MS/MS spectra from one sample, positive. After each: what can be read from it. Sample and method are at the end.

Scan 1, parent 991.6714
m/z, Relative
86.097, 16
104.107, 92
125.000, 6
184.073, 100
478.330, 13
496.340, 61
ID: The ion is C48H101N2O14P2+. Class: Glycerophospholipids. RT 10.2 min.
Peak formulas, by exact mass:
478.330 C24H49NO6P+
184.073 C5H15NO4P+
125.000 C2H6O4P+
104.107 C5H14NO+
86.097 C5H12N+

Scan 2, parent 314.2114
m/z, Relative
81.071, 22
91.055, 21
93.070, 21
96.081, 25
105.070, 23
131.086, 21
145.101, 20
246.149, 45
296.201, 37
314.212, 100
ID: The ion is C20H28NO2+. RT 9.8 min.
Peak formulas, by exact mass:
314.212 C20H28NO2+ (precursor)
296.201 C20H26NO+
246.149 C15H20NO2+
131.086 C10H11+
105.070 C8H9+
96.081 C6H10N+
93.070 C7H9+
91.055 C7H7+
81.071 C6H9+

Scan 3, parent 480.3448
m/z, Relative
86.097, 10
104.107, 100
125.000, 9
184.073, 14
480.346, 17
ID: The ion is C24H51NO6P+. RT 10.2 min.
Peak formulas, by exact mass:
480.346 C24H51NO6P+ (precursor)
184.073 C5H15NO4P+
125.000 C2H6O4P+
104.107 C5H14NO+
86.097 C5H12N+

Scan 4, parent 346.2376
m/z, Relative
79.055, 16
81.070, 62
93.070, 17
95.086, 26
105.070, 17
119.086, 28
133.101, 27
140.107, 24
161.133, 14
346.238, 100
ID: The ion is C21H32NO3+. RT 10.1 min.
Peak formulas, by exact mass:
346.238 C21H32NO3+ (precursor)
161.133 C12H17+
140.107 C8H14NO+
119.086 C9H11+
105.070 C8H9+
95.086 C7H11+
93.070 C7H9+
81.070 C6H9+
79.055 C6H7+

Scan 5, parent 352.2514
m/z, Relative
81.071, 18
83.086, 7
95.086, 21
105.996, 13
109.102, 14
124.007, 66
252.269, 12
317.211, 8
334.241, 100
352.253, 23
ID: Likely formula C17H37NO4S ([M+H]+, ion C17H38NO4S+). RT 9.8 min.
Peak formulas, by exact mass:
352.253 C17H38NO4S+ (precursor)
334.241 C17H36NO3S+
252.269 C17H34N+
124.007 C2H6NO3S+
109.102 C8H13+
105.996 C2H4NO2S+
95.086 C7H11+
83.086 C6H11+
81.071 C6H9+
Structure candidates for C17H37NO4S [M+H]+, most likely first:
Capnine, CC(C)CCCCCCCCCCCC(O)C(N)CS(=O)(=O)O: 0.30
CCCCCCCCCCCCCCC(O)C(N)CS(=O)(=O)O (in silico): 0.08
not listed: 0.62

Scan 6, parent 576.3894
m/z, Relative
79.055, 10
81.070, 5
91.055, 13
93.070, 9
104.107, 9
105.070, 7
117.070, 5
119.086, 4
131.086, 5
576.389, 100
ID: The ion is C33H54NO7+. RT 10.2 min.
Peak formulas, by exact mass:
576.389 C33H54NO7+ (precursor)
131.086 C10H11+
119.086 C9H11+
117.070 C9H9+
105.070 C8H9+
104.107 C5H14NO+
93.070 C7H9+
91.055 C7H7+
81.070 C6H9+
79.055 C6H7+

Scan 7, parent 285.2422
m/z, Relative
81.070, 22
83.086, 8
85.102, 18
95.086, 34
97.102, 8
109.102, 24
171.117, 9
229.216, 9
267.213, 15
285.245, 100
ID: The ion is C17H33O3+. RT 10.1 min.
Peak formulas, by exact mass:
285.245 C17H33O3+ (precursor)
109.102 C8H13+
97.102 C7H13+
95.086 C7H11+
85.102 C6H13+
83.086 C6H11+
81.070 C6H9+

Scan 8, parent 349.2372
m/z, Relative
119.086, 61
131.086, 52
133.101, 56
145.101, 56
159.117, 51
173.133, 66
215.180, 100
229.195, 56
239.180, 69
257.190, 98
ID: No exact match. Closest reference: 7-hydroxy-10-(hydroxymethyl)-4,8,11,15-tetramethylbicyclo[11.2.0]pentadeca-4,8,14-trien-6-one, CC1=CC(=O)C(O)C(C)=CC(CO)C(C)CC2C=C(C)C2CC1 ([M+H]+ 319.2268), shifted by +30.0106 (+CH2O). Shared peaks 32, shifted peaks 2. Ion C21H33O4+, neutral C21H32O4. The formula is firmer than the structure. RT 9.8 min.
Peak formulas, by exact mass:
257.190 C18H25O+
173.133 C13H17+
159.117 C12H15+
131.086 C10H11+
119.086 C9H11+

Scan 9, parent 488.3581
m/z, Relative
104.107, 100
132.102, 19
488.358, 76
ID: The ion is C26H50NO7+. RT 10.0 min.
Peak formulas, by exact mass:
488.358 C26H50NO7+ (precursor)
132.102 C6H14NO2+
104.107 C5H14NO+

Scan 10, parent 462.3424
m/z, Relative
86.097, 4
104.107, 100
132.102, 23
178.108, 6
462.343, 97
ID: The ion is C24H48NO7+. RT 9.7 min.
Peak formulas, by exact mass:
462.343 C24H48NO7+ (precursor)
178.108 C7H16NO4+
132.102 C6H14NO2+
104.107 C5H14NO+
86.097 C5H12N+

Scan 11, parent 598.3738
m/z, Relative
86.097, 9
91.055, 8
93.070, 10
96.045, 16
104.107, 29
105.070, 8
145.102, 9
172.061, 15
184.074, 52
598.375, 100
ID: Level 4: C35H52NO7+. RT 9.8 min.
Peak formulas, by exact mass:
598.375 C35H52NO7+ (precursor)
184.074 C9H12O4+•
172.061 C7H10NO4+
105.070 C8H9+
104.107 C5H14NO+
96.045 C5H6NO+
93.070 C7H9+
91.055 C7H7+
86.097 C5H12N+

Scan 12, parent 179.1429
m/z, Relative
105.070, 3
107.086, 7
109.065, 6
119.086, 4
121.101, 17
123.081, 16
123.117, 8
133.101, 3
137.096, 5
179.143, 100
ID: Likely formula C12H18O ([M+H]+, ion C12H19O+). RT 10.0 min.
Peak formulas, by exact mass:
179.143 C12H19O+ (precursor)
137.096 C9H13O+
123.117 C9H15+
123.081 C8H11O+
121.101 C9H13+
119.086 C9H11+
109.065 C7H9O+
107.086 C8H11+
105.070 C8H9+

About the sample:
Source given for the study: environmental samples
Mass spectrometer: Q Exactive
Preparation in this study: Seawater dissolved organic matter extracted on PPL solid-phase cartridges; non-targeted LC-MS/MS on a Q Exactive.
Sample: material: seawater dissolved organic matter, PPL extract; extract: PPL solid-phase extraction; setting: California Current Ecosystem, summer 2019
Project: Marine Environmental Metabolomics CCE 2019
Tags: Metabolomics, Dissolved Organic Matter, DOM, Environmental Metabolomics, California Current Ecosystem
